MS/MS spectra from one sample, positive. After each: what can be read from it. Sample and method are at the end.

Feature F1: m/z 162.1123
60.0832; 5% | 85.0285; 55% (C4H5O2+ loss of C3H11NO) | 88.0759; 15% | 100.0765; 5% | 101.0588; 6% | 102.0612; 4% | 102.0917; 98% (C5H12NO+ loss of C2H4O2) | 103.0390; 71% (C4H7O3+ loss of C3H9N) |
103.0945; 7% | 160.0972; 68% | 160.1330; 10% | 162.1128; 100% (precursor)
ID: Formula C7H15NO3, ion [M+H]+. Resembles Carnitine (C[N+](C)(C)CC(O)CC(=O)[O-]) but not peak for peak; possibly an isomer. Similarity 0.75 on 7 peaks. RT 0.3 min.

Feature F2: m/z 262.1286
73.0284; 7% (C3H5O2+ loss of C8H15NO4) | 84.0444; 17% (C4H6NO+ loss of C7H14O5) | 85.0290; 100% (C4H5O2+ loss of C7H15NO4) | 86.0319; 5% | 86.0963; 6% (C5H12N+ loss of C6H8O6) | 101.0224; 16% (C4H5O3+ loss of C7H15NO3) | 103.0388; 14% (C4H7O3+ loss of C7H13NO3) | 119.0163; 42% |
130.0496; 17% (C5H8NO3+ loss of C6H12O3) | 137.0454; 26% (C4H9O5+ loss of C7H11NO) | 144.1013; 20% (C7H14NO2+ loss of C4H6O4) | 185.0445; 6% (C8H9O5+ loss of C3H11NO) | 199.1093; 4% | 203.0551; 5% (C8H11O6+ loss of C3H9N) | 262.1274; 27% (precursor)
ID: Lipid: CAR 4:1;O2 (C11H19NO6, [M+H]+). RT 0.4 min.

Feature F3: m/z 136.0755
65.0383; 9% (C5H5+ loss of C3H5NO) | 77.0392; 27% (C6H5+ loss of C2H5NO) | 78.0429; 4% | 91.0544; 100% (C7H7+ loss of CH3NO) | 92.0583; 10% | 93.0700; 7% (C7H9+ loss of HNCO) | 94.0415; 8% | 95.0496; 8% (C6H7O+ loss of C2H3N) |
103.0544; 60% | 105.0452; 10% | 107.0489; 31% (C7H7O+ loss of CH3N) | 110.0350; 13% | 119.0352; 18% | 121.0649; 35% | 122.0672; 4%
ID: Ion formula C8H10NO+; adduct and structure open. May be an in-source fragment. Estimated probability 1.00. RT 0.4 min.

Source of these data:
Source given for the study: food metagenome
Mass spectrometer: maXis
Preparation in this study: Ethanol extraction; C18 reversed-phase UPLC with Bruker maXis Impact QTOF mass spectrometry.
Run details: material: food; method: C18 RP-UPLC, Bruker maXis Impact QTOF; extract: ethanol
Dataset: ONR - Human Diet - QTOF
Tags: food
